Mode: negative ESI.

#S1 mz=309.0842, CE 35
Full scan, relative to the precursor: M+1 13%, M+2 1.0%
strong (>30%): 135.031 [C5H3N4O-] 177.041 [C7H5N4O2-] 149.047 [C6H5N4O-]
medium (5-30%): 267.073 [C10H11N4O5- loss of C2H2O] 309.084 [precursor] 92.025 [C4H2N3-] 134.023 231.052 [C10H7N4O3- loss of C2H6O3]
weak (<5%): 106.041 [C5H4N3-] 203.057 [C9H7N4O2-] 79.030 108.020 59.014 249.062 178.045 175.062 204.041 136.034 126.030 160.051
Call: The ion is C12H13N4O6-. RT = 312 s

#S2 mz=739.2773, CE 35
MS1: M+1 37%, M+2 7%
strong (>30%): 739.276 [precursor]
medium (5-30%): 411.150 278.112 [C11H17N3NaO4-] 61.988 249.309 595.629 257.213 [C15H29O3-] 282.107 [C10H17N3NaO5-] 541.353 154.896 90.950 296.292 616.644 111.040 89.002 [C4H2NaO-]
Call: The ion is C29H44N6NaO15-. This ion alone may not settle the call. RT = 312 s

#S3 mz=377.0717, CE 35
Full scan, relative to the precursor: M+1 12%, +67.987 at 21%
strong (>30%): 177.041 [C7H5N4O2-] 135.031 [C5H3N4O-] 309.084 [C12H13N4O6- loss of CHNaO2] 149.047 [C6H5N4O-]
medium (5-30%): 231.052 [C10H7N4O3-] 267.073 [C10H11N4O5-] 249.063 [C10H9N4O4-] 203.057 [C9H7N4O2-]
weak (<5%): 134.023 337.326 366.996 204.915 149.902 251.800 213.243
Call: Ion C13H14N4NaO8-, likely [M-H+HCOONa]- of C12H14N4O6; structure open. This ion alone may not settle the call. RT = 313 s

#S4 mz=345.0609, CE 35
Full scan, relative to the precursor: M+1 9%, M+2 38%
strong (>30%): 177.042 [C7H5N4O2-] 135.031 [C5H3N4O-] 149.047 [C6H5N4O-] 309.084 [C12H13N4O6- loss of HCl]
medium (5-30%): 61.988 231.052 [C10H7N4O3-] 146.189 135.036 149.053 53.970 163.198 103.890 275.333 199.785 58.984 62.952 130.004
Call: The ion is C12H14ClN4O6-. RT = 314 s

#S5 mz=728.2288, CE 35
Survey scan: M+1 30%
strong (>30%): 128.035 [C5H6NO3-] 728.228 [precursor] 176.057 [C7H6N5O-] 275.067 [C13H11N2O5-]
medium (5-30%): 146.045 [C5H8NO4-] 164.035 [C8H6NO3-] 452.132 [C20H18N7O6-] 239.066 [C10H11N2O5-] 275.088 [C10H15N2O7-] 102.056 [C4H8NO2-] 80.939 206.788 52.083 212.215 304.125
Call: Ion C30H34N9O13-, likely [M-H]- of C30H35N9O13; structure open. Likely class: Carboxylic acids and derivatives. RT = 319 s

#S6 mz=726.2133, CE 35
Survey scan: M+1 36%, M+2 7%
strong (>30%): 339.084 726.213 [precursor] 450.115 128.035 [C5H6NO3-] 164.035 [C8H6NO3-]
medium (5-30%): 61.988 146.045 [C5H8NO4-] 334.139 [C14H18N6O4-•] 231.077 [C12H11N2O3-] 708.197 447.333 314.843 86.914 311.994
Call: The ion is C30H32N9O13-. Likely class: Carboxylic acids and derivatives. RT = 333 s

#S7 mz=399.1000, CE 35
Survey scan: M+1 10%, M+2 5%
strong (>30%): 78.959 [O3P-] 399.100 [precursor] 96.969 [H2O4P-] 357.088 [C11H22N2O7PS- loss of C2H2O]
medium (5-30%): 375.964 61.988 50.952 218.152 151.855 170.197
Call: The ion is C13H24N2O8PS-. Likely class: Carboxylic acids and derivatives. RT = 360 s

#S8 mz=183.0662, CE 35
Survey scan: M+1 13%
strong (>30%): 139.076 [C8H11O2- loss of CO2] 121.065 [C8H9O- loss of CH2O3] 110.037 [C6H6O2-•] 97.066 [C6H9O- loss of C3H2O3]
medium (5-30%): 124.053 [C7H8O2-•] 100.920 59.903 152.969 84.941 112.016 [C5H4O3-•]
Call: Ion C9H11O4-, likely [M-H]- of C9H12O4; structure open. RT = 367 s

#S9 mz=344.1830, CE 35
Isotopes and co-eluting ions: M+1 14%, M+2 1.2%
strong (>30%): 344.182 [precursor] 116.071 [C5H10NO2-] 209.093 [C10H13N2O3-] 215.140 [C10H19N2O3-] 171.150 [C9H19N2O-] 326.172 [C15H24N3O5- loss of H2O]
medium (5-30%): 128.035 [C5H6NO3-] 183.114 [C9H15N2O2-] 227.104 [C10H15N2O4-] 165.103 [C9H13N2O-] 112.040 [C5H6NO2-] 114.056 [C5H8NO2-] 282.182 [C14H24N3O3- loss of CH2O3] 145.061 [C5H9N2O3-] 127.051 [C5H7N2O2-] 61.988
weak (<5%): 74.024 [C2H4NO2-] 166.087 [C9H12NO2-] 146.045 [C5H8NO4-] 181.134 [C10H17N2O-] 139.087 228.068 300.159 56.908 118.026
Call: Ion C15H26N3O6-, likely [M-H]- of C15H27N3O6; structure open. Likely class: Carboxylic acids and derivatives. RT = 368 s

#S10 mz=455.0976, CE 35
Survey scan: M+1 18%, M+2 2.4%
strong (>30%): 96.969 [H2O4P- dihydrogen phosphate] 78.959 [O3P- metaphosphate] 455.097 [precursor]
medium (5-30%): 213.017 [C5H10O7P- (piece *CC(O)C(O)C(O)COP(=O)(O)O)] 199.001 [C4H8O7P- (piece *C(O)C(O)C(O)COP(=O)(O)O)] 255.089 [C13H11N4O2- (piece *Cn1c2nc(=O)[nH]c(=O)c-2nc2cc(C)c(C)cc21)] 212.083 [C12H10N3O-] 241.073 [C12H9N4O2- (piece *n1c2nc(=O)[nH]c(=O)c-2nc2cc(C)c(C)cc21)]
weak (<5%): 138.980 [C2H4O5P-] 198.067 [C11H8N3O-] 184.087
Call: [M-H]- of flavin mononucleotide (C17H21N4O9P); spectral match. Cc1cc2nc3c(=O)[nH]c(=O)nc-3n(CC(O)C(O)C(O)COP(=O)(O)O)c2cc1C Stereochemistry is not determined. (Nucleosides, nucleotides, and analogues / Flavin nucleotides). RT = 397 s

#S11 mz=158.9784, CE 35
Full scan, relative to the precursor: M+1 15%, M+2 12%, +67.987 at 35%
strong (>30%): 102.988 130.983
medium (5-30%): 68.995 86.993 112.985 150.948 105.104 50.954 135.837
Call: Unassigned. RT = 431 s

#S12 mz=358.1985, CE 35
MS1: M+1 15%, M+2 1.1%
strong (>30%): 358.198 [precursor] 130.087 [C6H12NO2-] 185.165 [C10H21N2O-] 116.071 [C5H10NO2-] 229.155 [C11H21N2O3-] 340.187 [C16H26N3O5- loss of H2O] 209.093 [C10H13N2O3-]
medium (5-30%): 223.108 [C11H15N2O3-] 128.035 [C5H6NO3-] 183.114 [C9H15N2O2-] 197.129 [C10H17N2O2-] 227.104 [C10H15N2O4-] 112.040 [C5H6NO2-] 145.061 [C5H9N2O3-] 241.119 [C11H17N2O4-] 296.198 [C15H26N3O3- loss of CH2O3] 179.118 [C10H15N2O-] 165.103 [C9H13N2O-] 114.055 [C5H8NO2-] 128.071 [C6H10NO2-] 127.051 [C5H7N2O2-]
weak (<5%): 146.045 [C5H8NO4-] 146.965 151.054 74.024 [C2H4NO2-] 82.029 [C4H4NO-] 165.891 125.159
Call: Ion C16H28N3O6-, likely [M-H]- of C16H29N3O6; structure open. Likely class: Carboxylic acids and derivatives. RT = 432 s.
Possible structures for C16H29N3O6 [M-H]- (probability): Glu-Val-Ile, CCC(C)C(NC(=O)C(NC(=O)C(N)CCC(=O)O)C(C)C)C(=O)O, p=0.10; Glu-Val-Leu, CC(C)CC(NC(=O)C(NC(=O)C(N)CCC(=O)O)C(C)C)C(=O)O, p=0.10; something else, p=0.80

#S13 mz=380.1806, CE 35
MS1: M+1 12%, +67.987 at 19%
strong (>30%): 380.180 [precursor]
medium (5-30%): 167.043 [C5H8N2NaO3-] 175.968 150.017 [C5H5NNaO3-] 61.988 221.091 [C9H14N2NaO3-] 251.978 183.793 56.042
Call: The ion is C16H27N3NaO6-. This ion alone may not settle the call. RT = 435 s

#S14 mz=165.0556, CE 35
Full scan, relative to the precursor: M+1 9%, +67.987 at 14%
strong (>30%): 147.045 [C9H7O2- loss of H2O] 136.932 78.959 165.055 [precursor] 121.029 [C7H5O2- loss of C2H4O] 72.993 [C2HO3- loss of C7H8]
medium (5-30%): 119.050 [C8H7O- loss of CH2O2]
Call: The ion is C9H9O3-. Likely class: Phenylpropanoic acids. RT = 454 s

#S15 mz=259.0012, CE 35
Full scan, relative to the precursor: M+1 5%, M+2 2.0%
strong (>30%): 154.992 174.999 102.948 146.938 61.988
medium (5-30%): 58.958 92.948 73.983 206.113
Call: Not annotated. RT = 457 s

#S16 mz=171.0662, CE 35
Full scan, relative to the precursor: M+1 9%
strong (>30%): 127.076 [C7H11O2- loss of CO2]
medium (5-30%): 102.956 126.881 137.056 70.930 171.065 [precursor] 62.043
Call: Ion C8H11O4-, likely [M-H]- of C8H12O4; structure open. RT = 475 s.
Possible structures for C8H12O4 [M-H]- (probability): 1,4-Cyclohexanedicarboxylic acid, O=C(O)C1CCC(C(=O)O)CC1, p=0.20; cyclohexane-1,1-dicarboxylic acid, O=C(O)C1(C(=O)O)CCCCC1, p=0.07; 1,2-Cyclohexanedicarboxylic acid, O=C(O)C1CCCCC1C(=O)O, p=0.06; 1,3-Cyclohexanedicarboxylic acid, O=C(O)C1CCCC(C(=O)O)C1, p=0.05; something else, p=0.62

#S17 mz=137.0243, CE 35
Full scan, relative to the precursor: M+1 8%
strong (>30%): 93.034 [C6H5O- loss of CO2]
medium (5-30%): 137.024 [precursor]
weak (<5%): 65.039 69.001 55.980 111.045 55.018
Call: The ion is C7H5O3-. RT = 491 s

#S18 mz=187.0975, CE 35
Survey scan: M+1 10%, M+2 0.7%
strong (>30%): 125.097 [C8H13O- loss of CH2O3] 187.097 [precursor]
medium (5-30%): 97.066 [C6H9O- loss of C3H6O3] 123.081 [C8H11O- loss of CH2O2 + H2O]
weak (<5%): 61.988 95.050 [C6H7O- loss of C3H8O3] 143.107 [C8H15O2- loss of CO2] 57.034 [C3H5O-] 141.868 116.995 119.946 97.014 77.884 93.996 92.922 176.107 144.971
Call: C9H16O4, seen as [M-H]-. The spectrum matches Azelaic acid, C(CCCCCC(=O)O)CC(=O)O (MSI level 2). In shorthand, FA 9:1;O2. Could also be Aspinonene (CC(O)C=CC(O)(CO)C1OC1C). (Fatty Acyls). RT = 502 s

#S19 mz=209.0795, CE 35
strong (>30%): 209.079 [precursor] 104.995 [C4H2NaO2-] 141.092 [C8H13O2- loss of CHNaO2] 145.008 92.995 [C3H2NaO2-] 61.988
medium (5-30%): 181.084 [C8H14NaO3- loss of CO] 125.001 177.889 117.964 94.031 158.842 164.888
Call: The ion is C9H14NaO4-. This ion alone may not settle the call. RT = 503 s

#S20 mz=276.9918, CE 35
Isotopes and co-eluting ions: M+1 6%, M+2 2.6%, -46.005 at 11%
strong (>30%): 192.989 [C5H2F4NaO2- loss of CH2F2O2]
medium (5-30%): 212.995 [C5H3F5NaO2- loss of CHFO2] 209.079 61.988
weak (<5%): 142.992 169.016 159.131 158.824 210.889 85.076
Call: The ion is C6H4F6NaO4-. This ion alone may not settle the call. RT = 505 s

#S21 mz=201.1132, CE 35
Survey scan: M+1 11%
strong (>30%): 139.113 [C9H15O- loss of CH2O3] 201.113 [precursor]
medium (5-30%): 116.928 183.102 [C10H15O3- loss of H2O]
Call: Ion C10H17O4-, likely [M-H]- of C10H18O4; structure open. Likely class: Fatty Acyls. RT = 528 s

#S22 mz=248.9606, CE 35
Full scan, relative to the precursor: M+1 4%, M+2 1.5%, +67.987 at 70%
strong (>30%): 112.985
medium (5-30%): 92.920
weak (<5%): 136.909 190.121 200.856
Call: No annotation. RT = 546 s

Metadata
Sample origin: Vibrio cholerae
MS platform: Thermo Fusion Orbitrap
Study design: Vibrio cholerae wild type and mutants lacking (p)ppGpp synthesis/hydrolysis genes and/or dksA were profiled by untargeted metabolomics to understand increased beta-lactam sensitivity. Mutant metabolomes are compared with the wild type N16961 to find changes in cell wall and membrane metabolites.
Sample metadata: material: bacterial cells; method: rp neg; strain: N16961 background; sample source: Bacterial origin; factor: mutanat
Data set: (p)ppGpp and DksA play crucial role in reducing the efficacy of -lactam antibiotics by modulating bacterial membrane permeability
